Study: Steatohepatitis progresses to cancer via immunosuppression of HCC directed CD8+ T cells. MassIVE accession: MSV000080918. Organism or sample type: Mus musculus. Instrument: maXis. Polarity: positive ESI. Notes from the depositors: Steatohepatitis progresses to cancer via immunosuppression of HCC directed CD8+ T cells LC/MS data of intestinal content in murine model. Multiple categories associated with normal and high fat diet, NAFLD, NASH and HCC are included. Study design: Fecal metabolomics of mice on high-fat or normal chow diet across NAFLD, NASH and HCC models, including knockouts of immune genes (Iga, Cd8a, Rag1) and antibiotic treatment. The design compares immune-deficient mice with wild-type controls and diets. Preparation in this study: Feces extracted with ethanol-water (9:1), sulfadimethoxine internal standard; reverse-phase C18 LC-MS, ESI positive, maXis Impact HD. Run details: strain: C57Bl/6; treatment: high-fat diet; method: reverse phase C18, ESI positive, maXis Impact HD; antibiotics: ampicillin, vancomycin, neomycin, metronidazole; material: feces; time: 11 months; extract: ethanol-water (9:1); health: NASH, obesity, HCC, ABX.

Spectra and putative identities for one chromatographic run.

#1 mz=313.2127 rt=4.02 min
**30-100%** 116.0706 [C5H10NO2+]
**10-30%** 170.1531 [C10H20NO+] / 182.1153 / 198.1487 [C11H20NO2+] / 267.1739 [C14H23N2O3+ (loss of C2H6O)]
**0-10%** 86.0971 [C5H12N+] / 117.0707 / 145.1015 [C11H13+] / 154.1226 [C9H16NO+] / 168.1380 [C10H18NO+] / 196.1352 [C11H18NO2+] / 197.1369 / 199.1529 / 211.1132
Likely formula C16H28N2O4 ([M+H]+, ion C16H29N2O4+). Likely class: Carboxylic acids and derivatives. Estimated probability 0.97.

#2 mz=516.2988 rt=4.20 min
**30-100%** 126.0221 [C2H8NO3S+] / 480.2778 [C26H42NO5S+ (loss of 2 H2O)]
**10-30%** 337.2522 [C24H33O+] / 462.2671 [C26H40NO4S+ (loss of 3 H2O)] / 481.2816 / 498.2841 [C26H44NO6S+ (loss of H2O)]
**0-10%** 159.1162 / 161.1326 / 208.0642 / 355.2634 / 463.2726 / 482.2753 / 499.2928 / 514.2844
Level 3: C26H45NO7S | [M+H]+ | taurohyocholic acid or isomer | CC(CCC(=O)NCCS(=O)(=O)O)C1CCC2C3C(O)C(O)C4CC(O)CCC4(C)C3CCC12C

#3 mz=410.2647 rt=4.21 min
**30-100%** 168.1394 [C10H18NO+] / 196.1332 [C11H18NO2+] / 295.2019 [C16H27N2O3+]
**10-30%** 116.0704 [C5H10NO2+] / 197.1366 / 410.2646 [C21H36N3O5+ precursor]
**0-10%** 136.0753 / 169.1417 / 194.1193 / 233.1486 / 267.2093 / 268.2067 / 296.2071 / 408.1948
Likely formula C21H35N3O5 ([M+H]+, ion C21H36N3O5+). Likely class: Carboxylic acids and derivatives. Estimated probability 0.96.

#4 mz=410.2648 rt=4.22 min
**30-100%** 168.1387 [C10H18NO+] / 196.1340 [C11H18NO2+] / 295.2023 [C16H27N2O3+]
**10-30%** 116.0703 [C5H10NO2+] / 197.1364 / 267.2061 [C15H27N2O2+] / 296.2066 / 410.2646 [C21H36N3O5+ precursor]
**0-10%** 86.0966 / 169.1401 / 217.1589 / 268.2081
Likely formula C21H35N3O5 ([M+H]+, ion C21H36N3O5+). Likely class: Carboxylic acids and derivatives. Estimated probability 0.98.

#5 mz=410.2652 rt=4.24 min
**30-100%** 168.1387 [C10H18NO+] / 196.1336 [C11H18NO2+] / 295.2012 [C16H27N2O3+]
**10-30%** 116.0711 [C5H10NO2+] / 267.2068 [C15H27N2O2+] / 296.2034 / 410.2631 [C21H36N3O5+ precursor]
**0-10%** 169.1427 / 197.1371 / 213.1260 / 217.1601 [C15H21O+] / 235.1696 [C15H23O2+] / 268.2077 / 408.2369
Likely formula C21H35N3O5 ([M+H]+, ion C21H36N3O5+). Likely class: Carboxylic acids and derivatives. Estimated probability 0.97.

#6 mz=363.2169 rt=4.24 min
**30-100%** 363.2174 [C21H31O5+ precursor]
**10-30%** 121.0668 [C8H9O+] / 281.1913 [C20H25O+ (loss of CH6O4)] / 309.1853 [C21H25O2+ (loss of 3 H2O)] / 345.2096 [C21H29O4+ (loss of H2O)]
**0-10%** 123.0806 [C8H11O+] / 135.0807 [C9H11O+] / 161.0959 [C11H13O+] / 171.1205 / 173.1326 [C13H17+] / 287.0920 / 299.1973 / 327.1937 [C21H27O3+ (loss of 2 H2O)] / 361.1883
Formula only (level 4): C21H30O5, [M+H]+.

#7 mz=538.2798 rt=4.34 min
**30-100%** 148.0044 / 462.2661 / 538.2813 [C26H45NNaO7S+ precursor]
**10-30%** 120.0805 [C8H10N+] / 136.0765 [C8H10NO+] / 160.0422 / 229.1571 / 395.2514 / 413.2698 / 502.2607 / 520.2695 [C26H43NNaO6S+ (loss of H2O)] / 535.2916 / 536.2476 / 536.2957
[M+Na]+ of C26H45NO7S: Taurocholic acid, CC(CCC(=O)NCCS(=O)(=O)O)C1CCC2C3C(O)CC4CC(O)CCC4(C)C3CC(O)C12C, or an isomer much like it. Likely class: Steroids and steroid derivatives. Estimated probability 0.93.
Structure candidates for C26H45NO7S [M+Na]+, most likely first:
- 0.27 Taurocholic acid, CC(CCC(=O)NCCS(=O)(=O)O)C1CCC2C3C(O)CC4CC(O)CCC4(C)C3CC(O)C12C
- 0.08 CC(CCC(=O)NCCS(=O)(=O)O)C1CCC2C3CC(O)C4CC(O)CCC4(C)C3CC(O)C12C
- 0.06 CC(CCC(=O)NCCS(=O)(=O)O)C1CCC2C3(O)CCC4CC(O)CCC4(C)C3CC(O)C12C
- 0.05 CC(CCC(=O)NCCS(=O)(=O)O)C1CCC2C3C(O)CC4CC(O)CCC4(C)C3C(O)CC12C
- 0.54 none of these

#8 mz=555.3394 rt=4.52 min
**30-100%** 341.2083 [C17H29N2O5+] / 440.2761 [C22H38N3O6+]
**10-30%** 86.0964 [C5H12N+] / 215.1384 [C10H19N2O3+] / 228.1241 [C11H18NO4+] / 441.2777 / 555.3436 [C27H47N4O8+ precursor]
**0-10%** 116.0712 [C5H10NO2+] / 120.0821 [C8H10N+] / 185.1653 [C10H21N2O+] / 200.1282 [C10H18NO3+] / 328.2231 [C16H30N3O4+] / 342.2111 / 412.2818
Likely formula C27H46N4O8 ([M+H]+, ion C27H47N4O8+). Likely class: Carboxylic acids and derivatives. Estimated probability 0.93.

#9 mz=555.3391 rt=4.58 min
**30-100%** 86.0950 [C5H12N+] / 228.1236 [C11H18NO4+] / 341.2074 / 440.2754 [C22H38N3O6+]
**10-30%** 116.0720 [C5H10NO2+] / 215.1388 [C10H19N2O3+] / 342.2117 / 412.2773 / 441.2751 / 518.2227 / 536.2341 / 552.3185 / 555.3370 [C27H47N4O8+ precursor]
**0-10%** 553.2660
Likely formula C27H46N4O8 ([M+H]+, ion C27H47N4O8+). Likely class: Carboxylic acids and derivatives. Estimated probability 0.90.

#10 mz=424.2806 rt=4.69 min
**30-100%** 168.1390 [C10H18NO+] / 196.1348 [C11H18NO2+] / 309.2181 [C17H29N2O3+]
**10-30%** 116.0714 [C5H10NO2+] / 281.2247 / 424.2815 [C22H38N3O5+ precursor]
**0-10%** 120.0789 / 130.0638 / 169.1403 / 173.1030 / 194.1166 / 197.1375 / 261.1561 / 310.2251
Likely formula C22H37N3O5 ([M+H]+, ion C22H38N3O5+). Estimated probability 0.95.

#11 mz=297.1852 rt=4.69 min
**30-100%** 145.1010 [C11H13+] / 297.1859 [C20H25O2+ precursor]
**10-30%** 157.1000 [C12H13+] / 195.1192 [C15H15+] / 209.1334 [C16H17+ (loss of C4H8O2)] / 236.1564 / 237.1624 [C18H21+ (loss of C2H4O2)] / 251.1796 [C19H23+ (loss of CH2O2)]
**0-10%** 107.0863 [C8H11+] / 129.0703 [C10H9+] / 131.0850 [C10H11+] / 179.0899 / 253.1539 / 283.1693 [C19H23O2+ (loss of CH2)]
The ion is C20H25O2+. Estimated probability 0.97.
Structure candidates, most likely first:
- 0.15 CC(C)(O)c1ccc2c(c1)C(O)CC1C(C)(C(=O)O)CCCC21C as [M+H-2H2O]+
- 0.04 CC(C)c1ccc2c(c1)C(=O)CC1C(C)(C(=O)O)CCCC21C as [M+H-H2O]+
- 0.81 none of these

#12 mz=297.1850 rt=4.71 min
**30-100%** 297.1847 [C20H25O2+ precursor]
**10-30%** 145.1024 [C11H13+] / 195.1193 [C15H15+] / 251.1792 [C19H23+ (loss of CH2O2)] / 282.1616
**0-10%** 147.1186 [C11H15+] / 157.1035 / 169.0999 [C13H13+] / 181.1016 [C14H13+] / 183.1150 / 193.0998 [C15H13+] / 209.1329 [C16H17+ (loss of C4H8O2)] / 236.1570 / 237.1608
Formula only (level 4): ion C20H25O2+; adduct uncertain.

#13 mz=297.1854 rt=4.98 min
**30-100%** 297.1868 [C20H25O2+ precursor]
**10-30%** 145.1012 [C11H13+] / 195.1163 [C15H15+]
**0-10%** 119.0852 [C9H11+] / 133.1033 / 165.0682 / 181.1017 [C14H13+] / 196.1282 / 209.1354 / 236.1570 / 251.1788 [C19H23+ (loss of CH2O2)] / 277.2101 / 282.1600 / 295.2276
The ion is C20H25O2+. Estimated probability 0.95.

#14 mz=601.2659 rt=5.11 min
**30-100%** 299.1392 [C17H19N2O3+]
**10-30%** 285.1240 [C16H17N2O3+] / 300.1433 / 303.1339 / 601.2664 [C33H37N4O7+ precursor]
**0-10%** 143.0798 / 211.1285 / 225.1051 [C14H13N2O+] / 239.1196 [C15H15N2O+] / 254.1157 / 271.1395 [C11H19N4O4+] / 284.1163 / 301.1517 [C12H21N4O5+] / 599.3470
Likely formula C33H36N4O7 ([M+H]+, ion C33H37N4O7+). Likely class: Tetrapyrroles and derivatives. Estimated probability 0.90.

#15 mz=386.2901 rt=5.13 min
**30-100%** 384.2774 / 386.2894 [C21H40NO5+ precursor]
**10-30%** 85.0288 [C4H5O2+] / 189.1103
**0-10%** 93.0707 [C7H9+] / 109.1044 / 110.0709 / 123.1186 [C9H15+] / 149.1327 [C11H17+] / 155.1108 / 160.0425 / 161.0714 / 174.0581 / 189.1610
Lipid: CAR 14:1;O (C21H39NO5, [M+H]+). Only the carbons, unsaturation and extra oxygens of the chain are known.

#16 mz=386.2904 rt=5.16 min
**30-100%** 386.2895 [C21H40NO5+ precursor]
**10-30%** 85.0281 [C4H5O2+] / 384.2733
**0-10%** 91.0532 [C7H7+] / 97.0644 [C6H9O+] / 110.0714 / 123.1172 [C9H15+] / 133.0996 / 144.1031 [C7H14NO2+] / 157.0489 [C7H9O4+] / 163.1511 / 169.0866 [C9H13O3+] / 189.1591 / 384.1963
CAR 14:1;O, C21H39NO5, [M+H]+; acylcarnitine by its class-specific fragments.

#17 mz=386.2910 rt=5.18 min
**30-100%** 386.2900 [C21H40NO5+ precursor]
**10-30%** 85.0283 [C4H5O2+] / 384.2724
**0-10%** 95.0846 [C7H11+] / 107.0870 [C8H11+] / 133.1014 [C10H13+] / 135.0825 / 147.1164 [C11H15+] / 157.0503 [C7H9O4+] / 165.1676 / 189.1144 [C9H17O4+] / 207.1779 / 367.2120 / 369.2259
Lipid: CAR 14:1;O (C21H39NO5, [M+H]+).

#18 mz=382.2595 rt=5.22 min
**30-100%** 85.0294 [C4H5O2+] / 232.1179 [C10H18NO5+] / 382.2611 [C21H36NO5+ precursor]
**0-10%** 109.1017 [C8H13+] / 133.1050 / 135.1162 [C10H15+] / 163.1484 [C12H19+] / 189.1630 [C14H21+] / 199.1465 [C15H19+] / 243.1700 / 284.1401 / 291.1945 [C18H27O3+ (loss of C3H9NO2)] / 323.1830 [C18H27O5+ (loss of C3H9N)] / 363.2025
[M+H]+ of CAR 14:3;O, C21H35NO5 (rule-based lipid annotation).

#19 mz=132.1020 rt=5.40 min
**30-100%** 86.0961 [C5H12N+ (loss of CH2O2)] / 132.1017 [C6H14NO2+ precursor]
**0-10%** 90.0601 / 90.9479 / 115.9643
Likely formula C6H13NO2 ([M+H]+, ion C6H14NO2+). Likely class: Carboxylic acids and derivatives. Estimated probability 0.94.
Structure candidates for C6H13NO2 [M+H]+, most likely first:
- 0.30 Isoleucine, CCC(C)C(N)C(=O)O
- 0.04 Leucine, CC(C)CC(N)C(=O)O
- 0.66 none of these

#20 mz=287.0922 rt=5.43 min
**30-100%** 287.0913 [C16H15O5+ precursor]
**10-30%** 147.0444 [C9H7O2+] / 167.0345 [C8H7O4+]
**0-10%** 119.0490 [C8H7O+] / 123.0460 [C7H7O2+] / 148.0484 / 168.0357 / 189.0545 [C11H9O3+ (loss of C5H6O2)] / 193.0522
Putatively Sakuranetin (C16H14O5, [M+H]+): COc1cc(O)c2c(c1)OC(c1ccc(O)cc1)CC2=O

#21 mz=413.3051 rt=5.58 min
**30-100%** 413.3051 [C27H41O3+ precursor]
**10-30%** 395.2943 [C27H39O2+ (loss of H2O)]
**0-10%** 93.0694 [C7H9+] / 130.0494 / 135.0790 [C9H11O+] / 145.0984 / 159.1161 [C12H15+] / 167.0773 / 173.1309 / 225.1658 [C17H21+] / 253.1958 [C19H25+] / 269.1902 [C19H25O+] / 396.2949 / 411.2960
The ion is C27H41O3+. Estimated probability 0.93.
Structure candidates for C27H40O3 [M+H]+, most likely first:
- 0.30 Calcipotriol, C=C1C(=CC=C2CCCC3(C)C2CCC3C(C)C=CC(O)C2CC2)CC(O)CC1O
- 0.05 CC(CO)CC1=C2CC3C4CC=C5CC(O)CCC5(C)C4CCC3(C)C2C(C)C1=O
- 0.65 none of these

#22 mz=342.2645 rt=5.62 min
**30-100%** 85.0280 [C4H5O2+] / 342.2642 [C19H36NO4+ precursor]
**0-10%** 119.0844 [C9H11+] / 144.1015 [C7H14NO2+] / 147.0761 / 151.1146 / 157.0479 / 222.1785 / 231.1819 / 262.1528 / 283.1883 [C16H27O4+ (loss of C3H9N)] / 312.8209 / 324.1964 / 326.1893
Fragments are those of a acylcarnitine. Mass fits CAR 12:1, C19H35NO4, as [M+H]+.

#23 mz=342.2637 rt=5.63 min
**30-100%** 85.0286 [C4H5O2+] / 342.2630 [C19H36NO4+ precursor]
**10-30%** 283.1914 [C16H27O4+ (loss of C3H9N)]
**0-10%** 97.0970 / 144.1026 [C7H14NO2+] / 160.0450 / 181.1579 [C12H21O+] / 199.0999 / 223.1692 [C14H23O2+] / 237.1417 / 239.1454 / 325.1909 / 340.2425 / 340.3103
acylcarnitine; CAR 12:1; C19H35NO4; [M+H]+. The chain is known only by its carbons and double bonds.

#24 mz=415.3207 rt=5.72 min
**30-100%** 397.3096 [C27H41O2+ (loss of H2O)] / 413.3060 / 415.3178 [C27H43O3+ precursor]
**10-30%** 85.0286 [C4H5O2+] / 121.1000 [C9H13+] / 145.1012 [C11H13+] / 159.1171 [C12H15+] / 171.1174 [C13H15+] / 199.1473 [C15H19+] / 227.1782 [C17H23+] / 255.2122 [C19H27+] / 395.2936 / 398.3140
**0-10%** 107.0846 [C8H11+]
The ion is C27H43O3+. Likely class: Steroids and steroid derivatives. Estimated probability 1.00.

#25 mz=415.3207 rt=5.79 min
**30-100%** 85.0277 [C4H5O2+] / 397.3095 [C27H41O2+ (loss of H2O)] / 398.3192 / 413.3067 / 415.3192 [C27H43O3+ precursor]
**10-30%** 121.1000 [C9H13+] / 122.0269 / 145.1017 [C11H13+] / 175.1502 [C13H19+] / 187.1496 [C14H19+] / 395.2956
**0-10%** 159.1196 / 164.0423 / 225.1681
The ion is C27H43O3+. Estimated probability 0.97.

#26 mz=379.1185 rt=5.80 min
**30-100%** 165.0176 [C8H5O4+] / 273.0763 [C15H13O5+] / 285.0768 [C16H13O5+ (loss of C6H6O)]
**10-30%** 147.0446 [C9H7O2+] / 183.0277 [C8H7O5+] / 249.0965 / 379.1162 [C22H19O6+ precursor]
**0-10%** 86.0967 / 107.0510 [C7H7O+] / 153.0182 [C7H5O4+] / 162.0217 / 274.0753 / 361.2398 / 377.2395
Likely formula C22H18O6 ([M+H]+, ion C22H19O6+). Likely class: Diarylheptanoids. Estimated probability 0.92.
Structure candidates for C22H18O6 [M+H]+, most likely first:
- 0.13 Phelligrin A, O=C1CC(c2ccc(O)cc2)Oc2cc(O)c(Cc3ccccc3O)c(O)c21
- 0.04 O=C1CC(c2ccc(O)cc2)Oc2c(Cc3ccccc3O)c(O)cc(O)c21 (in silico)
- 0.83 none of these

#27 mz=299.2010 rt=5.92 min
**30-100%** 145.1017 [C11H13+] / 299.2006 [C20H27O2+ precursor]
**0-10%** 129.0705 [C10H9+] / 130.0765 / 131.0863 [C10H11+] / 146.1060 / 147.1158 [C11H15+] / 169.1017 [C13H13+] / 171.1204 / 183.1155 [C14H15+] / 197.1351 [C15H17+] / 211.1510 / 284.1806 / 297.1886
The ion is C20H27O2+. Estimated probability 1.00.
Structure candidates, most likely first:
- 0.30 CC(C)(O)c1ccc2c(c1)CCC1C(C)(C(=O)O)CCCC21C as [M+H-H2O]+
- 0.14 C=C(C)c1ccc2c(c1)CCC1C(C)(C(=O)O)CCCC21C as [M+H]+
- 0.05 CC(C)c1ccc2c(c1)C(O)CC1C(C)(C(=O)O)CCCC21C as [M+H-H2O]+
- 0.05 C=CCc1ccc2c(c1)CCC1C(C)(C(=O)O)CCCC21C as [M+H]+
- 0.46 none of these

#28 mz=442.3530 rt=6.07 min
**30-100%** 442.3537 [C25H48NO5+ precursor]
**10-30%** 85.0281 [C4H5O2+] / 440.3355
**0-10%** 81.0671 / 97.0992 / 109.1024 [C8H13+] / 133.0999 [C10H13+] / 144.1008 [C7H14NO2+] / 149.1345 [C11H17+] / 185.1324 [C14H17+] / 353.2589 / 405.2602 / 427.2996 / 440.2101
Fragments are those of a acylcarnitine. Mass fits CAR 18:1;O, C25H47NO5, as [M+H]+.

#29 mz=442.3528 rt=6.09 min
**30-100%** 442.3520 [C25H48NO5+ precursor]
**10-30%** 85.0286 [C4H5O2+]
**0-10%** 83.0860 [C6H11+] / 123.1188 [C9H15+] / 125.0935 / 131.0878 / 144.1033 [C7H14NO2+] / 223.1674 [C14H23O2+] / 245.2285 / 263.2377 [C18H31O+] / 302.1515 / 440.2452 / 440.2935 / 440.3344
CAR 18:1;O, C25H47NO5, [M+H]+; acylcarnitine by its class-specific fragments.

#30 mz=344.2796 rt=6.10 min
**30-100%** 85.0280 [C4H5O2+] / 344.2812 [C19H38NO4+ precursor]
**0-10%** 110.0734 / 121.0837 / 145.1046 / 169.1091 / 183.1752 [C12H23O+] / 229.1367 / 239.1513 / 256.1160 / 285.2055 [C16H29O4+ (loss of C3H9N)] / 342.1709 / 342.2647 / 342.3330
The ion is C19H38NO4+. Likely class: Fatty Acyls. Estimated probability 1.00.

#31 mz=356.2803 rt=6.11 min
**30-100%** 85.0281 [C4H5O2+] / 356.2796 [C20H38NO4+ precursor]
**0-10%** 83.0842 [C6H11+] / 125.0869 / 171.1184 [C13H15+] / 175.9899 / 196.1389 / 207.1041 / 256.1175 / 262.0996 / 263.2387 [C18H31O+ (loss of C2H7NO3)] / 266.2773 / 301.2064 / 354.2567
Level 3: CAR 13:1 | C20H37NO4 | [M+H]+.

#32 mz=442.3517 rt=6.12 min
**30-100%** 442.3516 [C25H48NO5+ precursor]
**10-30%** 85.0280 [C4H5O2+]
**0-10%** 95.0449 / 121.1010 [C9H13+] / 126.0205 [C5H4NO3+] / 130.0522 / 144.1014 [C7H14NO2+] / 166.0525 / 261.2216 / 299.1997 / 387.2493 / 405.2587 / 428.2440 / 440.3413
[M+H]+ of CAR 18:1;O, C25H47NO5 (rule-based lipid annotation).

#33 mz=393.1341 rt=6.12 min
**30-100%** 179.0339 [C9H7O4+] / 287.0892 [C16H15O5+] / 393.1345 [C23H21O6+ precursor]
**10-30%** 85.0290 [C4H5O2+] / 167.0331 [C8H7O4+] / 180.0381 / 299.0908 [C17H15O5+ (loss of C6H6O)]
**0-10%** 131.0823 / 144.1063 / 149.0239 [C8H5O3+] / 197.0447 [C9H9O5+] / 279.1625 / 375.2491 / 391.2447
Likely formula C23H20O6 ([M+H]+, ion C23H21O6+). Likely class: Diarylheptanoids. Estimated probability 0.98.
Structure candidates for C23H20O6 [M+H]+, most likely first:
- 0.37 COc1cc(O)c(Cc2ccccc2O)c(O)c1C(=O)C=Cc1ccc(O)cc1
- 0.09 COc1cc(O)c(Cc2cccc(O)c2O)c(O)c1C(=O)C=Cc1ccccc1
- 0.08 Methylphelligrin B, COc1cc(O)c2c(c1Cc1ccccc1O)OC(c1ccc(O)cc1)CC2=O
- 0.06 COc1cc(O)c(Cc2c(O)cccc2O)c(O)c1C(=O)C=Cc1ccccc1
- 0.03 COc1cc(O)c(C(=O)C=Cc2ccccc2)c(O)c1Cc1cccc(O)c1O
- 0.37 none of these
